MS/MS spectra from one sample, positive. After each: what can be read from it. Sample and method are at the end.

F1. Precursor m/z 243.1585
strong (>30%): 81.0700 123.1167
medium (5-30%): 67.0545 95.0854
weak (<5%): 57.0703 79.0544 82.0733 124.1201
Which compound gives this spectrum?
Ion C13H23O4+, likely [M+H]+ of C13H22O4; structure open. Estimated probability 0.94. Observed at 311 s.
Peak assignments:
- 123.1167 C9H15+
- 95.0854 C7H11+
- 81.0700 C6H9+
- 67.0545 C5H7+

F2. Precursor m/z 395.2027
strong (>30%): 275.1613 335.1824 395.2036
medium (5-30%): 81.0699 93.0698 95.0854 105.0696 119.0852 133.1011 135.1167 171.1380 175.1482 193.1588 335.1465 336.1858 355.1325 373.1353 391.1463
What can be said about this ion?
Ion C19H32NaO7+, likely [M+Na]+ of C19H32O7; structure open. Estimated probability 0.98. Observed at 312 s.
Peak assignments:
- 395.2036 C19H32NaO7+ (precursor)
- 335.1824 C17H28NaO5+ (C2H4O2 lost)
- 335.1465 C16H24NaO6+ (C3H8O lost)
- 275.1613 C15H24NaO3+
- 193.1588 C13H21O+
- 175.1482 C13H19+
- 171.1380 C10H19O2+
- 135.1167 C10H15+
- 119.0852 C9H11+
- 105.0696 C8H9+
- 95.0854 C7H11+
- 93.0698 C7H9+
- 81.0699 C6H9+

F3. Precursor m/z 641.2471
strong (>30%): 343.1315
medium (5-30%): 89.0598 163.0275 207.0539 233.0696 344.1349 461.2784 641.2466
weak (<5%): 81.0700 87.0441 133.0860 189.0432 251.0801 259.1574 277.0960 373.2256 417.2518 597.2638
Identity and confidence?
No annotation. Observed at 314 s.

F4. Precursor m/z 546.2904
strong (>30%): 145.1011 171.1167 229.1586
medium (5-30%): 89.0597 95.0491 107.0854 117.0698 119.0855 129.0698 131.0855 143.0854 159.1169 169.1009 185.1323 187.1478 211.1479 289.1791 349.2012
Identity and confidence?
Ion C26H44NO11+, likely [M+NH4]+ of C26H40O11; structure open. Estimated probability 0.99. Observed at 315 s.
Peak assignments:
- 349.2012 C20H29O5+
- 289.1791 C18H25O3+
- 229.1586 C16H21O+
- 211.1479 C16H19+
- 187.1478 C14H19+
- 185.1323 C14H17+
- 171.1167 C13H15+
- 169.1009 C13H13+
- 159.1169 C12H15+
- 145.1011 C11H13+
- 143.0854 C11H11+
- 131.0855 C10H11+
- 129.0698 C10H9+
- 119.0855 C9H11+
- 117.0698 C9H9+
- 107.0854 C8H11+
- 95.0491 C6H7O+
- 89.0597 C4H9O2+

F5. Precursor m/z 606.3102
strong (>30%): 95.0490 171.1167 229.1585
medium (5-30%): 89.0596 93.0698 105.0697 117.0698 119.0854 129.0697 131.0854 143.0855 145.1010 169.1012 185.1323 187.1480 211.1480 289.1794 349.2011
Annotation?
Ion C28H48NO13+, likely [M+NH4]+ of C28H44O13; structure open. Estimated probability 0.98. Observed at 316 s.
Peak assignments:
- 349.2011 C20H29O5+
- 289.1794 C18H25O3+
- 229.1585 C16H21O+
- 211.1480 C16H19+
- 187.1480 C14H19+
- 185.1323 C14H17+
- 171.1167 C13H15+
- 169.1012 C13H13+
- 145.1010 C11H13+
- 143.0855 C11H11+
- 131.0854 C10H11+
- 129.0697 C10H9+
- 119.0854 C9H11+
- 117.0698 C9H9+
- 105.0697 C8H9+
- 95.0490 C6H7O+
- 93.0698 C7H9+
- 89.0596 C4H9O2+

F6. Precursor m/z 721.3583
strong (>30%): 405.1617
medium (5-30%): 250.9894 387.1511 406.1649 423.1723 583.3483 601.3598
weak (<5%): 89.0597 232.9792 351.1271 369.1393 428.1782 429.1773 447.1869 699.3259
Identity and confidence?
Not annotated. Observed at 320 s.

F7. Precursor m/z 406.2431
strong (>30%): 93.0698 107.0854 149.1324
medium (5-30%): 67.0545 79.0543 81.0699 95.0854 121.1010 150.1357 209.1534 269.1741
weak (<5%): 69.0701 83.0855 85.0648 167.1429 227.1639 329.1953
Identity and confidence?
Ion C19H36NO8+, likely [M+NH4]+ of C19H32O8; structure open. Class: Carboxylic acids and derivatives. Estimated probability 1.00. Observed at 321 s.
Peak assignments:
- 329.1953 C17H29O6+ (C2H7NO2 lost)
- 269.1741 C15H25O4+
- 209.1534 C13H21O2+
- 149.1324 C11H17+
- 121.1010 C9H13+
- 107.0854 C8H11+
- 95.0854 C7H11+
- 93.0698 C7H9+
- 83.0855 C6H11+
- 81.0699 C6H9+
- 79.0543 C6H7+
- 67.0545 C5H7+

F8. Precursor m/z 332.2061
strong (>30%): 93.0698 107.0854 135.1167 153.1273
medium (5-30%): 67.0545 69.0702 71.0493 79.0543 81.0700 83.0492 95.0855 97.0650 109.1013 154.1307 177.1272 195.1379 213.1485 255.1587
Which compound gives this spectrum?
Ion C16H30NO6+, likely [M+NH4]+ of C16H26O6; structure open. Estimated probability 0.97. Observed at 321 s.
Peak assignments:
- 255.1587 C14H23O4+ (C2H7NO2 lost)
- 213.1485 C12H21O3+
- 195.1379 C12H19O2+
- 177.1272 C12H17O+
- 153.1273 C10H17O+
- 135.1167 C10H15+
- 109.1013 C8H13+
- 107.0854 C8H11+
- 97.0650 C6H9O+
- 95.0855 C7H11+
- 93.0698 C7H9+
- 83.0492 C5H7O+
- 81.0700 C6H9+
- 79.0543 C6H7+
- 71.0493 C4H7O+
- 69.0702 C5H9+
- 67.0545 C5H7+

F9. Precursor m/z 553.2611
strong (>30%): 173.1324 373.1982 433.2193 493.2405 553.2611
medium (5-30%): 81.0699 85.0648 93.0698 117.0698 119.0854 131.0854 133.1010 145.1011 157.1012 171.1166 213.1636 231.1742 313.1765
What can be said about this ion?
Ion C26H42NaO11+, likely [M+Na]+ of C26H42O11; structure open. Estimated probability 0.93. Observed at 321 s.
Peak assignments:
- 553.2611 C26H42NaO11+ (precursor)
- 493.2405 C24H38NaO9+ (C2H4O2 lost)
- 433.2193 C22H34NaO7+
- 373.1982 C20H30NaO5+
- 313.1765 C18H26NaO3+
- 231.1742 C16H23O+
- 213.1636 C16H21+
- 173.1324 C13H17+
- 171.1166 C13H15+
- 157.1012 C12H13+
- 145.1011 C11H13+
- 131.0854 C10H11+
- 119.0854 C9H11+
- 117.0698 C9H9+
- 93.0698 C7H9+
- 85.0648 C5H9O+
- 81.0699 C6H9+

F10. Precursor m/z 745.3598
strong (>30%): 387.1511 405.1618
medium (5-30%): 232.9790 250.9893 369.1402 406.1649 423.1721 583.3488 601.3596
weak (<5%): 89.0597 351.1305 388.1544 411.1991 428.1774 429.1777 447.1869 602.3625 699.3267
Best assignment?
Not annotated. Observed at 322 s.

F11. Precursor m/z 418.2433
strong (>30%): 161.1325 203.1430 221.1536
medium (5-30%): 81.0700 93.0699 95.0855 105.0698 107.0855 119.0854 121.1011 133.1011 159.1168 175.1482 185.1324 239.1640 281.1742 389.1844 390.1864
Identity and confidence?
Ion C20H36NO8+, likely [M+NH4]+ of C20H32O8; structure open. Estimated probability 1.00. Observed at 322 s.
Peak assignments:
- 281.1742 C16H25O4+
- 239.1640 C14H23O3+
- 221.1536 C14H21O2+
- 203.1430 C14H19O+
- 185.1324 C14H17+
- 175.1482 C13H19+
- 161.1325 C12H17+
- 159.1168 C12H15+
- 121.1011 C9H13+
- 119.0854 C9H11+
- 107.0855 C8H11+
- 105.0698 C8H9+
- 95.0855 C7H11+
- 93.0699 C7H9+
- 81.0700 C6H9+

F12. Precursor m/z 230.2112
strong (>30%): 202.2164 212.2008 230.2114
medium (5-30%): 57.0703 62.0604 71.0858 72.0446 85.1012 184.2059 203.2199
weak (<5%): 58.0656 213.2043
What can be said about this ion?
Ion C13H28NO2+, likely [M+H]+ of C13H27NO2; structure open. Estimated probability 0.95. Observed at 323 s.
Peak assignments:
- 230.2114 C13H28NO2+ (precursor)
- 212.2008 C13H26NO+ (H2O lost)
- 202.2164 C12H28NO+ (CO lost)
- 184.2059 C12H26N+ (CH2O2 lost)
- 85.1012 C6H13+
- 72.0446 C3H6NO+
- 71.0858 C5H11+
- 62.0604 C2H8NO+
- 57.0703 C4H9+

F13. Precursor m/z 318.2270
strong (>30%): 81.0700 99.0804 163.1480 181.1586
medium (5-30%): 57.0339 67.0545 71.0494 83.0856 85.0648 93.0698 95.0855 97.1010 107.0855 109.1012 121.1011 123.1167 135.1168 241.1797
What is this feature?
Ion C16H32NO5+, likely [M+NH4]+ of C16H28O5; structure open. Estimated probability 0.93. Observed at 323 s.
Peak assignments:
- 241.1797 C14H25O3+ (C2H7NO2 lost)
- 181.1586 C12H21O+
- 163.1480 C12H19+
- 135.1168 C10H15+
- 123.1167 C9H15+
- 121.1011 C9H13+
- 109.1012 C8H13+
- 107.0855 C8H11+
- 99.0804 C6H11O+
- 97.1010 C7H13+
- 95.0855 C7H11+
- 93.0698 C7H9+
- 85.0648 C5H9O+
- 83.0856 C6H11+
- 81.0700 C6H9+
- 71.0494 C4H7O+
- 67.0545 C5H7+
- 57.0339 C3H5O+

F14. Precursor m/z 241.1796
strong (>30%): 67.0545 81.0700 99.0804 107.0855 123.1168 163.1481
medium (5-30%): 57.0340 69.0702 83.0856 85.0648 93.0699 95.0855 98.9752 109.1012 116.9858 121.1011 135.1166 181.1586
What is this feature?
Ion formula C14H25O3+; adduct and structure open. Estimated probability 0.99. Observed at 324 s.
Peak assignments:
- 181.1586 C12H21O+ (C2H4O2 lost)
- 163.1481 C12H19+ (C2H6O3 lost)
- 135.1166 C10H15+
- 123.1168 C9H15+
- 121.1011 C9H13+
- 109.1012 C8H13+
- 107.0855 C8H11+
- 99.0804 C6H11O+
- 95.0855 C7H11+
- 93.0699 C7H9+
- 85.0648 C5H9O+
- 83.0856 C6H11+
- 81.0700 C6H9+
- 69.0702 C5H9+
- 67.0545 C5H7+
- 57.0340 C3H5O+

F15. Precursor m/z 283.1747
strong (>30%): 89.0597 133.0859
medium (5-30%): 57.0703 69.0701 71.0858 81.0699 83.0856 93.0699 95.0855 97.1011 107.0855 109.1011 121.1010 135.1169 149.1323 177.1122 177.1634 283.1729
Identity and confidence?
[M+H]+ of C12H26O7: Hexaethylene glycol, OCCOCCOCCOCCOCCOCCO, or an isomer much like it. Estimated probability 0.91. Observed at 325 s.
Peak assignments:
- 283.1729 C12H27O7+ (precursor)
- 177.1122 C8H17O4+
- 149.1323 C11H17+
- 135.1169 C10H15+
- 121.1010 C9H13+
- 109.1011 C8H13+
- 107.0855 C8H11+
- 97.1011 C7H13+
- 95.0855 C7H11+
- 93.0699 C7H9+
- 89.0597 C4H9O2+
- 83.0856 C6H11+
- 81.0699 C6H9+
- 71.0858 C5H11+
- 69.0701 C5H9+
- 57.0703 C4H9+
Ranked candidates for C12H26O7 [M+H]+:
- Hexaethylene glycol, OCCOCCOCCOCCOCCOCCO 0.46
- other 0.54

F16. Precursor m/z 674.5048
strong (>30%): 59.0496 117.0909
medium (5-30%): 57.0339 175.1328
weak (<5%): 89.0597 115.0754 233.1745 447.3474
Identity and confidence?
Best structure, with high confidence: PPG (11), CC(O)COC(C)COC(C)COC(C)COC(C)COC(C)COC(C)COC(C)COC(C)COC(C)COC(C)CO (C33H68O12, [M+NH4]+). Class: Organooxygen compounds. Estimated probability 0.94. Observed at 325 s.
Peak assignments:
- 175.1328 C9H19O3+
- 117.0909 C6H13O2+
- 115.0754 C6H11O2+
- 59.0496 C3H7O+
- 57.0339 C3H5O+
Ranked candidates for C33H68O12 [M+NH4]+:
- PPG (11), CC(O)COC(C)COC(C)COC(C)COC(C)COC(C)COC(C)COC(C)COC(C)COC(C)COC(C)CO 0.94
- other 0.06

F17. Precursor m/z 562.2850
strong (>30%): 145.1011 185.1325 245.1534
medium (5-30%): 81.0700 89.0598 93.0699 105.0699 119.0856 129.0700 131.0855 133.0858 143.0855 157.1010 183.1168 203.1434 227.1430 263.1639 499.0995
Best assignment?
Ion C26H44NO12+, likely [M+NH4]+ of C26H40O12; structure open. Estimated probability 1.00. Observed at 325 s.
Peak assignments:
- 263.1639 C16H23O3+
- 245.1534 C16H21O2+
- 227.1430 C16H19O+
- 203.1434 C14H19O+
- 185.1325 C14H17+
- 183.1168 C14H15+
- 157.1010 C12H13+
- 145.1011 C11H13+
- 143.0855 C11H11+
- 131.0855 C10H11+
- 129.0700 C10H9+
- 119.0856 C9H11+
- 105.0699 C8H9+
- 93.0699 C7H9+
- 89.0598 C4H9O2+
- 81.0700 C6H9+

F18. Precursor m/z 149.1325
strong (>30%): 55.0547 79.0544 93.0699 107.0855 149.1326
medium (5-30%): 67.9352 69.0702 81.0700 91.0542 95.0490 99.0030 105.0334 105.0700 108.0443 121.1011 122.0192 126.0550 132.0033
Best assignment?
Ion formula C11H17+; adduct and structure open. Possibly formed in the source. Estimated probability 1.00. Observed at 326 s.
Peak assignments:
- 149.1326 C11H17+ (precursor)
- 121.1011 C9H13+ (C2H4 lost)
- 107.0855 C8H11+ (C3H6 lost)
- 105.0700 C8H9+ (C3H8 lost)
- 93.0699 C7H9+ (C4H8 lost)
- 91.0542 C7H7+ (C4H10 lost)
- 81.0700 C6H9+ (C5H8 lost)
- 79.0544 C6H7+ (C5H10 lost)
- 69.0702 C5H9+ (C6H8 lost)
- 55.0547 C4H7+ (C7H10 lost)

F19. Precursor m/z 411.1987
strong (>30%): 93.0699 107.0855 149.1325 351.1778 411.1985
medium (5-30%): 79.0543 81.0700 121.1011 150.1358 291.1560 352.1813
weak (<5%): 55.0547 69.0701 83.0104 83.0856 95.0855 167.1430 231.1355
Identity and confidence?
Ion C19H32NaO8+, likely [M+Na]+ of C19H32O8; structure open. Class: Carboxylic acids and derivatives. Estimated probability 0.99. Observed at 327 s.
Peak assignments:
- 411.1985 C19H32NaO8+ (precursor)
- 351.1778 C17H28NaO6+ (C2H4O2 lost)
- 291.1560 C15H24NaO4+
- 231.1355 C13H20NaO2+
- 149.1325 C11H17+
- 121.1011 C9H13+
- 107.0855 C8H11+
- 93.0699 C7H9+
- 83.0856 C6H11+
- 83.0104 C2H4NaO2+
- 81.0700 C6H9+
- 79.0543 C6H7+

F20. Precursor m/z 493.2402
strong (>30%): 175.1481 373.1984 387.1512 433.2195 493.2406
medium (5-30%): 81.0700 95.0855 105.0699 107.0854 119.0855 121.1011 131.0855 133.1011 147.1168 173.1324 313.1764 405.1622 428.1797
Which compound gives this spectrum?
Ion C24H38NaO9+, likely [M+Na]+ of C24H38O9; structure open. Estimated probability 0.91. Observed at 327 s.
Peak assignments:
- 493.2406 C24H38NaO9+ (precursor)
- 433.2195 C22H34NaO7+ (C2H4O2 lost)
- 373.1984 C20H30NaO5+
- 313.1764 C18H26NaO3+
- 175.1481 C13H19+
- 173.1324 C13H17+
- 147.1168 C11H15+
- 131.0855 C10H11+
- 121.1011 C9H13+
- 119.0855 C9H11+
- 107.0854 C8H11+
- 105.0699 C8H9+
- 95.0855 C7H11+
- 81.0700 C6H9+

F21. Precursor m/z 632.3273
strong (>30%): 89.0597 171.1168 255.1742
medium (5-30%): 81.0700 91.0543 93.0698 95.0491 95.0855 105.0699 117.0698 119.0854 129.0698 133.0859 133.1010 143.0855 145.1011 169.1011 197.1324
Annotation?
Ion C30H50NO13+, likely [M+NH4]+ of C30H46O13; structure open. Estimated probability 0.96. Observed at 328 s.
Peak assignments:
- 255.1742 C18H23O+
- 197.1324 C15H17+
- 171.1168 C13H15+
- 169.1011 C13H13+
- 145.1011 C11H13+
- 143.0855 C11H11+
- 129.0698 C10H9+
- 119.0854 C9H11+
- 117.0698 C9H9+
- 105.0699 C8H9+
- 95.0855 C7H11+
- 95.0491 C6H7O+
- 93.0698 C7H9+
- 91.0543 C7H7+
- 89.0597 C4H9O2+
- 81.0700 C6H9+

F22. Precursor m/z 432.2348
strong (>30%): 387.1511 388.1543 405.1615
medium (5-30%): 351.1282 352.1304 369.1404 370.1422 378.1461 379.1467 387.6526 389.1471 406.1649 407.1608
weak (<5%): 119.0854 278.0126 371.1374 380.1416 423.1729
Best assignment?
No confident match or formula. Observed at 328 s.

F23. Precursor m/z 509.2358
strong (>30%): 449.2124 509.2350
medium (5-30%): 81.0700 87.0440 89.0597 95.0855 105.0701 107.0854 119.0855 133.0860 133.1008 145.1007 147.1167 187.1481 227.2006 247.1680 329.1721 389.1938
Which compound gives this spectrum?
Ion C24H38NaO10+, likely [M+Na]+ of C24H38O10; structure open. Estimated probability 0.92. Observed at 329 s.
Peak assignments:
- 509.2350 C24H38NaO10+ (precursor)
- 449.2124 C22H34NaO8+ (C2H4O2 lost)
- 329.1721 C18H26NaO4+
- 227.2006 C14H27O2+
- 187.1481 C14H19+
- 147.1167 C11H15+
- 145.1007 C11H13+
- 119.0855 C9H11+
- 107.0854 C8H11+
- 105.0701 C8H9+
- 95.0855 C7H11+
- 89.0597 C4H9O2+
- 87.0440 C4H7O2+
- 81.0700 C6H9+

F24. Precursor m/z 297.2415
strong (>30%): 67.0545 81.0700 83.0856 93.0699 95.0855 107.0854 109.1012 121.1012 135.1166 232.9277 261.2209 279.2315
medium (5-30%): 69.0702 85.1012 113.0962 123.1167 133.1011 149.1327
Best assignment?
Ion formula C18H33O3+; adduct and structure open. Estimated probability 1.00. Observed at 329 s.
Peak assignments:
- 279.2315 C18H31O2+ (H2O lost)
- 261.2209 C18H29O+ (2 H2O lost)
- 149.1327 C11H17+
- 135.1166 C10H15+
- 123.1167 C9H15+
- 121.1012 C9H13+
- 113.0962 C7H13O+
- 109.1012 C8H13+
- 107.0854 C8H11+
- 95.0855 C7H11+
- 93.0699 C7H9+
- 85.1012 C6H13+
- 83.0856 C6H11+
- 81.0700 C6H9+
- 69.0702 C5H9+
- 67.0545 C5H7+

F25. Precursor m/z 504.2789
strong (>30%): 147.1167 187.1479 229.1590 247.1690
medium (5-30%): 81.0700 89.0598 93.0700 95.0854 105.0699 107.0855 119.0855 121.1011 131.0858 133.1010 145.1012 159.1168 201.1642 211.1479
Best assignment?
Ion C24H42NO10+, likely [M+NH4]+ of C24H38O10; structure open. Estimated probability 0.99. Observed at 330 s.
Peak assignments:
- 247.1690 C16H23O2+
- 229.1590 C16H21O+
- 211.1479 C16H19+
- 201.1642 C15H21+
- 187.1479 C14H19+
- 159.1168 C12H15+
- 147.1167 C11H15+
- 145.1012 C11H13+
- 131.0858 C10H11+
- 121.1011 C9H13+
- 119.0855 C9H11+
- 107.0855 C8H11+
- 105.0699 C8H9+
- 95.0854 C7H11+
- 93.0700 C7H9+
- 89.0598 C4H9O2+
- 81.0700 C6H9+

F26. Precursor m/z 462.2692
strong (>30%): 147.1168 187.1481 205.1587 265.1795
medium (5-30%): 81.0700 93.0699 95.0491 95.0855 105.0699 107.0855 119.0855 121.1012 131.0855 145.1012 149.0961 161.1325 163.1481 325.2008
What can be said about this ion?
Ion C22H40NO9+, likely [M+NH4]+ of C22H36O9; structure open. Class: Carboxylic acids and derivatives. Estimated probability 0.99. Observed at 331 s.
Peak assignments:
- 325.2008 C18H29O5+
- 265.1795 C16H25O3+
- 205.1587 C14H21O+
- 187.1481 C14H19+
- 163.1481 C12H19+
- 161.1325 C12H17+
- 149.0961 C10H13O+
- 147.1168 C11H15+
- 145.1012 C11H13+
- 131.0855 C10H11+
- 121.1012 C9H13+
- 119.0855 C9H11+
- 107.0855 C8H11+
- 105.0699 C8H9+
- 95.0855 C7H11+
- 95.0491 C6H7O+
- 93.0699 C7H9+
- 81.0700 C6H9+

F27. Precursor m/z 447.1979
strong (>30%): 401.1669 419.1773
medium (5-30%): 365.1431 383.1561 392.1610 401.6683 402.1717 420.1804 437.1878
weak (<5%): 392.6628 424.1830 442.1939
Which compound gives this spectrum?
Not annotated. Observed at 331 s.

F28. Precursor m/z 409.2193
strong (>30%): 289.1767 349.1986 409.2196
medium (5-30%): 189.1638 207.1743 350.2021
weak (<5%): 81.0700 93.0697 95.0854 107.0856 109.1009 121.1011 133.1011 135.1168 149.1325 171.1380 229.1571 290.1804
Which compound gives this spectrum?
Ion C20H34NaO7+, likely [M+Na]+ of C20H34O7; structure open. Estimated probability 0.99. Observed at 332 s.
Peak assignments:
- 409.2196 C20H34NaO7+ (precursor)
- 349.1986 C18H30NaO5+ (C2H4O2 lost)
- 289.1767 C16H26NaO3+
- 229.1571 C14H22NaO+
- 207.1743 C14H23O+
- 189.1638 C14H21+
- 171.1380 C10H19O2+
- 149.1325 C11H17+
- 135.1168 C10H15+
- 121.1011 C9H13+
- 109.1009 C8H13+
- 107.0856 C8H11+
- 95.0854 C7H11+
- 93.0697 C7H9+
- 81.0700 C6H9+

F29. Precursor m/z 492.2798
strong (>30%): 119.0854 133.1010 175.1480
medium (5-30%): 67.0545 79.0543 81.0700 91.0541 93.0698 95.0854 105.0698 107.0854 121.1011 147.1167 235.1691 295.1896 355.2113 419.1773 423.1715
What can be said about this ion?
Ion C23H42NO10+, likely [M+NH4]+ of C23H38O10; structure open. Class: Carboxylic acids and derivatives. Estimated probability 0.97. Observed at 332 s.
Peak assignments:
- 355.2113 C19H31O6+
- 295.1896 C17H27O4+
- 235.1691 C15H23O2+
- 175.1480 C13H19+
- 147.1167 C11H15+
- 121.1011 C9H13+
- 119.0854 C9H11+
- 107.0854 C8H11+
- 105.0698 C8H9+
- 95.0854 C7H11+
- 93.0698 C7H9+
- 91.0541 C7H7+
- 81.0700 C6H9+
- 79.0543 C6H7+
- 67.0545 C5H7+

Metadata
Species: Homo sapiens
Acquired on: Q Exactive
Study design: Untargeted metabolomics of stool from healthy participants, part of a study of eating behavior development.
Extract: ethanol-water (9:1)
Method: C18 RP-UHPLC, Q Exactive, positive mode
Material: stool
Clinical group: healthy
Data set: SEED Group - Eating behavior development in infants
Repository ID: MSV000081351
